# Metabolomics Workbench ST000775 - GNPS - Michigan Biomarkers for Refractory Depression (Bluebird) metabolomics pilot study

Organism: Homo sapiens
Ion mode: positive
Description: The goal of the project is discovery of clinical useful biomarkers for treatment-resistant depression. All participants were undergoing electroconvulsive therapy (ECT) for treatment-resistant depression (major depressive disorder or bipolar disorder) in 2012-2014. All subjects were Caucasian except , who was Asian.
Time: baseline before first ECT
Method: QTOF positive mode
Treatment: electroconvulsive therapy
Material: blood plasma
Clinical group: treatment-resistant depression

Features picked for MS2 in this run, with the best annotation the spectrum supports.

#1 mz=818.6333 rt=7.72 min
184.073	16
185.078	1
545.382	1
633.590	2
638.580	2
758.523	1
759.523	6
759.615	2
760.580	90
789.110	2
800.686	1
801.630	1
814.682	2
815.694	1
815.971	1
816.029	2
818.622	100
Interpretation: Ion formula C47H90NNaO6P+; adduct and structure open. Another ion of the same compound would help confirm this. (p = 0.97).
Peaks: 760.580 C44H82NaO6P+•

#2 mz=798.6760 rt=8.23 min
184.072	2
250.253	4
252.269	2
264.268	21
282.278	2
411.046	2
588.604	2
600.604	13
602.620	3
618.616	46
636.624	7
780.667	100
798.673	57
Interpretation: Formula C47H91NO8 ([M+H]+), rings plus double bonds: 3. No structure assigned.
Peaks: 264.268 C18H34N+; 618.616 C41H80NO2+

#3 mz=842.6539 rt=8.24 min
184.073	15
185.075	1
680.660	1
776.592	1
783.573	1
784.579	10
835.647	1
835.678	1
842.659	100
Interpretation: Lipid: PC 40:2 (C48H92NO8P, [M+H]+).
Peaks: 184.073 C5H15NO4P+; 776.592 C46H83NO6P+ loss of C2H10O2; 842.659 C48H93NO8P+ (precursor)

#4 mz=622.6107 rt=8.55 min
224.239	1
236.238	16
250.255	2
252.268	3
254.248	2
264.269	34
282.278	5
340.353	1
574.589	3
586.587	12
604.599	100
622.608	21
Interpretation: Cer 40:1;O2, C40H79NO3, [M+H]+; ceramide by its class-specific fragments.
Peaks: 236.238 C16H30N+; 264.269 C18H34N+; 282.278 C18H36NO+; 622.608 C40H80NO3+ (precursor)

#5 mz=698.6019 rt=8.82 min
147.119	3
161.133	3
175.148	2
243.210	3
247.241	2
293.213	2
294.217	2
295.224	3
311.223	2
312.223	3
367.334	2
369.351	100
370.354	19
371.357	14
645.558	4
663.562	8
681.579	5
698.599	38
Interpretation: Ion C45H80NO4+, likely [M+NH4]+ of C45H76O4; structure open. Likely class: Steroids and steroid derivatives. (p = 0.92).
Peaks: 369.351 C27H45+; 645.558 C45H73O2+ loss of 2 H2O + NH3

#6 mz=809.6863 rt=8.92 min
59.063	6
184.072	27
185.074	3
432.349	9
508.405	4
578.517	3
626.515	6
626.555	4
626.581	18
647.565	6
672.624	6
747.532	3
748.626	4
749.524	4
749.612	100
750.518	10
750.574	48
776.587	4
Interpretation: Unassigned.

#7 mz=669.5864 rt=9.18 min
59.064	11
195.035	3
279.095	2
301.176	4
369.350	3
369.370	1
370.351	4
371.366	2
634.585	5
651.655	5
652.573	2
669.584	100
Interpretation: No annotation.

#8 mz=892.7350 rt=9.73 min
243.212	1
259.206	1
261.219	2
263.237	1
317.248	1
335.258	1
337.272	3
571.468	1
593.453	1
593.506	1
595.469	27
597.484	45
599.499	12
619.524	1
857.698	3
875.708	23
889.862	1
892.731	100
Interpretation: Level 4: C57H98NO6+.
Peaks: 337.272 C21H37O3+; 892.731 C57H98NO6+ (precursor)

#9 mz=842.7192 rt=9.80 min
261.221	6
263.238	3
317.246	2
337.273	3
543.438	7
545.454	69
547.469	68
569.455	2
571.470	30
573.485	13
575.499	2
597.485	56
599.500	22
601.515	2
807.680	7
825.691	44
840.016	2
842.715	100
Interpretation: Formula only (level 4): ion C53H96NO6+; adduct uncertain.
Peaks: 261.221 C18H29O+; 337.273 C21H37O3+; 543.438 C35H59O4+; 571.470 C37H63O4+

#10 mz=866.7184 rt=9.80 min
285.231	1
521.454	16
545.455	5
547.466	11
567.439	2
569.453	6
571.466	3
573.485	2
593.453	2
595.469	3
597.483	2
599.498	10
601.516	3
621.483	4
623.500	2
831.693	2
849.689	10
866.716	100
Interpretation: Formula only (level 4): ion C55H96NO6+; adduct uncertain.
Peaks: 545.455 C35H61O4+; 567.439 C37H59O4+; 573.485 C37H65O4+; 831.693 C55H91O5+ loss of H2O + NH3; 866.716 C55H96NO6+ (precursor)

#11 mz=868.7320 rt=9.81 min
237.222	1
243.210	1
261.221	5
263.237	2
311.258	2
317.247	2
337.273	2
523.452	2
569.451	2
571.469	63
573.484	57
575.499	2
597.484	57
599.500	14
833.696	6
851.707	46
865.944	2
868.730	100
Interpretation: Level 4: C55H98NO6+.
Peaks: 261.221 C18H29O+

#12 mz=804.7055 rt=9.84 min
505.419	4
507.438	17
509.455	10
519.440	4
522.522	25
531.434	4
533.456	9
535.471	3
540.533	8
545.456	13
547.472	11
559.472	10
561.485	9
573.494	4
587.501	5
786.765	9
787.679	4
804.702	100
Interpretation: The ion is best explained as C50H94NO6+.
Peaks: 509.455 C32H61O4+; 519.440 C33H59O4+; 522.522 C34H68NO2+; 533.456 C34H61O4+; 535.471 C34H63O4+; 545.456 C35H61O4+; 547.472 C35H63O4+; 559.472 C36H63O4+; 587.501 C38H67O4+; 787.679 C50H91O6+ loss of NH3; 804.702 C50H94NO6+ (precursor)

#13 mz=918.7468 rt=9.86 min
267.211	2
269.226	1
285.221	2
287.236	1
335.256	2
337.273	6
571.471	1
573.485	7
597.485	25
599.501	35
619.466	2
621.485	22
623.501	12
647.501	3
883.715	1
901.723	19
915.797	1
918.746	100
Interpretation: Formula only (level 4): ion C59H100NO6+; adduct uncertain.
Peaks: 267.211 C20H27+; 285.221 C20H29O+; 287.236 C20H31O+; 337.273 C21H37O3+; 599.501 C39H67O4+; 623.501 C41H67O4+; 647.501 C43H67O4+; 883.715 C59H95O5+ loss of H2O + NH3; 918.746 C59H100NO6+ (precursor)

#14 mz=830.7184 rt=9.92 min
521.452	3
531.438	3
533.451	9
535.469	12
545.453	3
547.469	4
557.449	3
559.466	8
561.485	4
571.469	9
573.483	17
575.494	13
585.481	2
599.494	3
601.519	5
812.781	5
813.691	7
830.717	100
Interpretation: Precursor ion composition C52H96NO6+; no structure assigned.
Peaks: 575.494 C36H65NO4+•; 599.494 C38H65NO4+•; 601.519 C39H69O4+; 830.717 C52H96NO6+ (precursor)

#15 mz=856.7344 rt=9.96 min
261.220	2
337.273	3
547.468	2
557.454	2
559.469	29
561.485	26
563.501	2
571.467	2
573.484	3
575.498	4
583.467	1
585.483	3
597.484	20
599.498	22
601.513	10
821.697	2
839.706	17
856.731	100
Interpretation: Formula only (level 4): ion C54H98NO6+; adduct uncertain.
Peaks: 261.220 C18H29O+; 337.273 C21H37O3+; 856.731 C54H98NO6+ (precursor)

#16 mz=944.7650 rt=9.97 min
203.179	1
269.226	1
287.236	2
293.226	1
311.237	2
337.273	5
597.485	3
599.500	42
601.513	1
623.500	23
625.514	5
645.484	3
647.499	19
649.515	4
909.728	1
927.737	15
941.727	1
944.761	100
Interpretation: Precursor ion composition C61H102NO6+; no structure assigned.
Peaks: 311.237 C22H31O+; 337.273 C21H37O3+

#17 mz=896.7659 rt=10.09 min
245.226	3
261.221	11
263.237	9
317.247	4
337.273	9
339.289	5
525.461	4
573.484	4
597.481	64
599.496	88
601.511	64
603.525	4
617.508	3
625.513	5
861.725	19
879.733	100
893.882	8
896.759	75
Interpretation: Formula only (level 4): ion C57H102NO6+; adduct uncertain.
Peaks: 261.221 C18H29O+; 263.237 C18H31O+; 317.247 C21H33O2+; 337.273 C21H37O3+; 339.289 C21H39O3+; 599.496 C38H65NO4+•; 601.511 C38H67NO4+•

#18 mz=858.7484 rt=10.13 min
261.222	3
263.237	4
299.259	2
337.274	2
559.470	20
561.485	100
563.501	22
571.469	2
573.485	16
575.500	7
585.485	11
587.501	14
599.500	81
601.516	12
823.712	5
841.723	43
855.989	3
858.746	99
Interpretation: Level 4: C54H100NO6+.
Peaks: 263.237 C18H31O+; 559.470 C36H63O4+; 587.501 C38H67O4+

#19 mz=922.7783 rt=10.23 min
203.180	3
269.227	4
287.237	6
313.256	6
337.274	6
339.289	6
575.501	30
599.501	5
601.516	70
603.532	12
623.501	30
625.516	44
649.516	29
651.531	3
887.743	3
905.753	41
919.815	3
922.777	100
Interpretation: Formula only (level 4): ion C59H104NO6+; adduct uncertain.
Peaks: 203.180 C15H23+; 269.227 C20H29+; 287.237 C20H31O+; 337.274 C21H37O3+; 339.289 C21H39O3+; 603.532 C39H71O4+; 623.501 C41H67O4+; 625.516 C41H69O4+; 649.516 C43H69O4+; 922.777 C59H104NO6+ (precursor)

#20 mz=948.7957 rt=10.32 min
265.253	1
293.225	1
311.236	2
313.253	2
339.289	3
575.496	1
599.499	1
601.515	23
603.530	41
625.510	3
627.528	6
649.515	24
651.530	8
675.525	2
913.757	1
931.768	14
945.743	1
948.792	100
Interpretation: Formula only (level 4): ion C61H106NO6+; adduct uncertain.
Peaks: 311.236 C22H31O+; 339.289 C21H39O3+
